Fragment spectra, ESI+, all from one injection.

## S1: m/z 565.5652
{"mz": 247.2416, "int": 10} C18H31+
{"mz": 265.2511, "int": 11} C18H33O+
{"mz": 282.2786, "int": 40} C18H36NO+
{"mz": 284.2943, "int": 100} C18H38NO+
Annotation?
Ion formula C36H73N2O2+; adduct and structure open. (p = 0.97). Observed at 28.6 min.

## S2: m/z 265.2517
{"mz": 93.0698, "int": 4} C7H9+
{"mz": 95.0855, "int": 19} C7H11+
{"mz": 97.0648, "int": 7} C6H9O+
{"mz": 97.1011, "int": 19} C7H13+
{"mz": 99.0802, "int": 2} C6H11O+
{"mz": 107.0854, "int": 5} C8H11+
{"mz": 109.1011, "int": 14} C8H13+
{"mz": 111.0803, "int": 9} C7H11O+
{"mz": 111.1167, "int": 11} C8H15+
{"mz": 113.0961, "int": 1} C7H13O+
{"mz": 121.1010, "int": 12} C9H13+
{"mz": 123.1166, "int": 7} C9H15+
{"mz": 125.0959, "int": 5} C8H13O+
{"mz": 125.1324, "int": 2} C9H17+
{"mz": 135.1167, "int": 15} C10H15+
{"mz": 137.1323, "int": 4} C10H17+
{"mz": 139.1115, "int": 4} C9H15O+
{"mz": 149.1323, "int": 11} C11H17+
{"mz": 151.1479, "int": 3} C11H19+
{"mz": 153.1272, "int": 2} C10H17O+
{"mz": 163.1478, "int": 6} C12H19+
{"mz": 165.1635, "int": 3} C12H21+
{"mz": 177.0907, "int": 2}
{"mz": 177.1634, "int": 4} C13H21+
{"mz": 191.1790, "int": 3} C14H23+
{"mz": 222.9765, "int": 3}
{"mz": 247.2417, "int": 22} C18H31+
{"mz": 265.2521, "int": 100} precursor
Annotation?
Ion formula C18H33O+; adduct and structure open. Class: Fatty Acyls. (p = 1.00). Observed at 29.6 min.

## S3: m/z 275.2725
{"mz": 93.0698, "int": 3} C7H9+
{"mz": 95.0854, "int": 6} C7H11+
{"mz": 97.1011, "int": 2} C7H13+
{"mz": 107.0854, "int": 5} C8H11+
{"mz": 109.1010, "int": 5} C8H13+
{"mz": 111.1166, "int": 1} C8H15+
{"mz": 121.1010, "int": 12} C9H13+
{"mz": 123.1166, "int": 3} C9H15+
{"mz": 128.9534, "int": 1}
{"mz": 135.1166, "int": 19} C10H15+
{"mz": 137.1322, "int": 2} C10H17+
{"mz": 149.1322, "int": 15} C11H17+
{"mz": 151.1479, "int": 1} C11H19+
{"mz": 163.1478, "int": 9} C12H19+
{"mz": 165.1634, "int": 1} C12H21+
{"mz": 177.1635, "int": 6} C13H21+
{"mz": 179.1792, "int": 1} C13H23+
{"mz": 191.1790, "int": 5} C14H23+
{"mz": 193.1946, "int": 2} C14H25+
{"mz": 205.1947, "int": 4} C15H25+
{"mz": 207.2102, "int": 1} C15H27+
{"mz": 219.2103, "int": 4} C16H27+
{"mz": 233.2260, "int": 2} C17H29+
{"mz": 275.2729, "int": 100} precursor
Which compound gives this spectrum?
Ion formula C20H35+; adduct and structure open. (p = 1.00). Observed at 29.6 min.

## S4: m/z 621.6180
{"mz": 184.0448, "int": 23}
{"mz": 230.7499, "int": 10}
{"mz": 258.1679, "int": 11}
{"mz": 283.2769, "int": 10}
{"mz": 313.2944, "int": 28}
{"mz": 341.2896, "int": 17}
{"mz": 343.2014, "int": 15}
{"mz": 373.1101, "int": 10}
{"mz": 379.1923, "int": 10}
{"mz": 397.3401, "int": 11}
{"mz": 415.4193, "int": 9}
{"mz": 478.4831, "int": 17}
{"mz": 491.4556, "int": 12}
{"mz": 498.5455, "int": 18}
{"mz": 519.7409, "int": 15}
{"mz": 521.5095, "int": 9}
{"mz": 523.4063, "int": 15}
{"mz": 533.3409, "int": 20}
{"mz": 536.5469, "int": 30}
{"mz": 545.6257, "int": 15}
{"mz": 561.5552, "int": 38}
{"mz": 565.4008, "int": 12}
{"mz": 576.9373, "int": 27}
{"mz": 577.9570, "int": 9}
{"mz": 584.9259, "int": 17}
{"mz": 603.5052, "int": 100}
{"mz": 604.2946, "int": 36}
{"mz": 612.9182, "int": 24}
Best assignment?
Not annotated. Observed at 29.8 min.

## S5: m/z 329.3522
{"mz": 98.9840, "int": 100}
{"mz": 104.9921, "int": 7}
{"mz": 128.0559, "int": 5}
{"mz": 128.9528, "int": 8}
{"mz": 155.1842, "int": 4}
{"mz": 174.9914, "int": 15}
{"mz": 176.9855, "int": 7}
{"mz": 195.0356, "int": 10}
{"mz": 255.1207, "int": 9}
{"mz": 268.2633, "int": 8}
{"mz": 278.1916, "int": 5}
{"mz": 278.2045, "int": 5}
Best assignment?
No annotation. Observed at 30.3 min.

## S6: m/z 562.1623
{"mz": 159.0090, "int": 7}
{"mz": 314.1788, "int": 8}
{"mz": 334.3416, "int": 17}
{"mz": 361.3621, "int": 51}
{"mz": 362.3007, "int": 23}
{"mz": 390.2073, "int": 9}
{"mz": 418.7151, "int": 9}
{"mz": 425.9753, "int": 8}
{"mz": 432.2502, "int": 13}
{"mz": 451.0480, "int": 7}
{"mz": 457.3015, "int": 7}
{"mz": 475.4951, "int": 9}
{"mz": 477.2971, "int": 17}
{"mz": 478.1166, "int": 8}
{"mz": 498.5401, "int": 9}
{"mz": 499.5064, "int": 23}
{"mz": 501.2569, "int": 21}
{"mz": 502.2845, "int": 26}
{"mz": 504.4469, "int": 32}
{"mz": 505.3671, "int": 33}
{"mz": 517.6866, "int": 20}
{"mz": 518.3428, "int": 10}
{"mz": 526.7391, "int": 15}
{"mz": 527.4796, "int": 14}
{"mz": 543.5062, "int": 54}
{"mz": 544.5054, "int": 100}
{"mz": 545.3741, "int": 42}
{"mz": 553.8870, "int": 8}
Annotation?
Not annotated. Observed at 31.1 min.

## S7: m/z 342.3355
{"mz": 95.0855, "int": 60} C7H11+
{"mz": 97.1007, "int": 38} C7H13+
{"mz": 128.9521, "int": 30}
{"mz": 198.0097, "int": 25}
{"mz": 271.7400, "int": 22}
{"mz": 283.2620, "int": 100} C18H35O2+
{"mz": 286.2823, "int": 39}
{"mz": 309.1309, "int": 26}
{"mz": 311.2952, "int": 76} C20H39O2+
{"mz": 325.9871, "int": 28}
{"mz": 326.9877, "int": 27}
Annotation?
Ion formula C21H44NO2+; adduct and structure open. (p = 0.97). Observed at 31.8 min.

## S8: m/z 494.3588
{"mz": 155.0100, "int": 5} C3H8O5P+
{"mz": 322.3461, "int": 100} C22H44N+
{"mz": 340.3566, "int": 43} C22H46NO+
{"mz": 420.3223, "int": 12} C22H47NO4P+
{"mz": 476.3488, "int": 19} C25H51NO5P+
{"mz": 494.3593, "int": 18} precursor
Identity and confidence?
Lipid LPE O-20:1 (C25H52NO6P, [M+H]+); chains and positions are not fixed. (p = 0.91). Observed at 32.1 min.

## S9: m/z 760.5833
{"mz": 184.0004, "int": 100} C3H7NO6P+
{"mz": 219.1156, "int": 5} C17H15+
{"mz": 575.5844, "int": 6}
{"mz": 619.6050, "int": 5}
{"mz": 659.3652, "int": 6}
{"mz": 715.4376, "int": 32}
{"mz": 742.6003, "int": 18}
{"mz": 743.5872, "int": 7}
What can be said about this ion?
Ion formula C42H83NO8P+; adduct and structure open. (p = 0.99). Observed at 32.5 min.

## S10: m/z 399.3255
{"mz": 95.0855, "int": 13} C7H11+
{"mz": 97.1011, "int": 8} C7H13+
{"mz": 109.1010, "int": 11} C8H13+
{"mz": 111.0440, "int": 6} C6H7O2+
{"mz": 111.1168, "int": 10} C8H15+
{"mz": 121.0647, "int": 16} C8H9O+
{"mz": 123.1166, "int": 8} C9H15+
{"mz": 135.1167, "int": 8} C10H15+
{"mz": 147.0802, "int": 10} C10H11O+
{"mz": 149.1324, "int": 6} C11H17+
{"mz": 159.0801, "int": 8} C11H11O+
{"mz": 161.0958, "int": 7} C11H13O+
{"mz": 173.0959, "int": 19} C12H13O+
{"mz": 175.1114, "int": 7} C12H15O+
{"mz": 187.1113, "int": 9} C13H15O+
{"mz": 199.0727, "int": 11}
{"mz": 201.1270, "int": 6} C14H17O+
{"mz": 215.1428, "int": 6} C15H19O+
{"mz": 231.1375, "int": 6} C15H19O2+
{"mz": 247.2416, "int": 18} C18H31+
{"mz": 255.1741, "int": 8} C18H23O+
{"mz": 269.1896, "int": 14} C19H25O+
{"mz": 341.2827, "int": 7} C24H37O+
{"mz": 353.3199, "int": 8} C26H41+
{"mz": 363.3041, "int": 10} C27H39+
{"mz": 371.3289, "int": 7} C26H43O+
{"mz": 381.3148, "int": 57} C27H41O+
{"mz": 399.3256, "int": 100} precursor
Identity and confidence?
Ion formula probably C27H43O2+. (p = 0.78). Observed at 34.0 min.

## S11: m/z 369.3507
{"mz": 95.0854, "int": 7} C7H11+
{"mz": 97.1011, "int": 3} C7H13+
{"mz": 109.1010, "int": 8} C8H13+
{"mz": 111.1167, "int": 3} C8H15+
{"mz": 121.1010, "int": 4} C9H13+
{"mz": 123.1166, "int": 5} C9H15+
{"mz": 133.1010, "int": 3} C10H13+
{"mz": 135.1166, "int": 13} C10H15+
{"mz": 147.1166, "int": 16} C11H15+
{"mz": 149.1321, "int": 6} C11H17+
{"mz": 161.1322, "int": 15} C12H17+
{"mz": 163.1479, "int": 3} C12H19+
{"mz": 175.1477, "int": 7} C13H19+
{"mz": 189.1631, "int": 5} C14H21+
{"mz": 201.1635, "int": 3} C15H21+
{"mz": 203.1789, "int": 5} C15H23+
{"mz": 215.1789, "int": 6} C16H23+
{"mz": 219.2107, "int": 3} C16H27+
{"mz": 229.1946, "int": 4} C17H25+
{"mz": 233.2256, "int": 5} C17H29+
{"mz": 243.2103, "int": 6} C18H27+
{"mz": 247.2419, "int": 3} C18H31+
{"mz": 257.2256, "int": 5} C19H29+
{"mz": 259.2414, "int": 6} C19H31+
{"mz": 273.2572, "int": 4} C20H33+
{"mz": 287.2726, "int": 5} C21H35+
{"mz": 327.0775, "int": 11}
{"mz": 369.3510, "int": 100} precursor
What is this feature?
Ion formula C27H45+; adduct and structure open. (p = 1.00). Observed at 34.1 min.

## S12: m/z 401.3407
{"mz": 95.0855, "int": 9} C7H11+
{"mz": 97.1011, "int": 4} C7H13+
{"mz": 109.1010, "int": 6} C8H13+
{"mz": 111.1167, "int": 4} C8H15+
{"mz": 175.1114, "int": 10} C12H15O+
{"mz": 189.1271, "int": 6} C13H17O+
{"mz": 203.1428, "int": 4} C14H19O+
{"mz": 217.1582, "int": 6} C15H21O+
{"mz": 229.1585, "int": 6} C16H21O+
{"mz": 243.1738, "int": 4} C17H23O+
{"mz": 257.1895, "int": 7} C18H25O+
{"mz": 271.2051, "int": 8} C19H27O+
{"mz": 325.2886, "int": 5} C24H37+
{"mz": 329.2834, "int": 8} C23H37O+
{"mz": 355.3354, "int": 8} C26H43+
{"mz": 365.3198, "int": 21} C27H41+
{"mz": 383.3300, "int": 92} C27H43O+
{"mz": 401.3405, "int": 100} precursor
What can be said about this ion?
Ion formula C27H45O2+; adduct and structure open. Class: Steroids and steroid derivatives. (p = 1.00). Observed at 34.1 min.

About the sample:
Species: Mus musculus
Mass spectrometer: LTQ Orbitrap Velos
Study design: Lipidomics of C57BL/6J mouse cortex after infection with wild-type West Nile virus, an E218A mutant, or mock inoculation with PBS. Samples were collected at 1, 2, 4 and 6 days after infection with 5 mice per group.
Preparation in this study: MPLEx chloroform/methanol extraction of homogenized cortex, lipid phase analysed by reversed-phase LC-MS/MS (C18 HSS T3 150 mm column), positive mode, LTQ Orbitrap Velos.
Sample metadata: treatment: West Nile virus E218A mutant; extract: MPLEx chloroform/methanol, lipid phase; material: brain cortex; time: 2 days; method: LC-MS/MS lipidomics, positive mode, C18 150 mm; strain: C57BL/6J
Project: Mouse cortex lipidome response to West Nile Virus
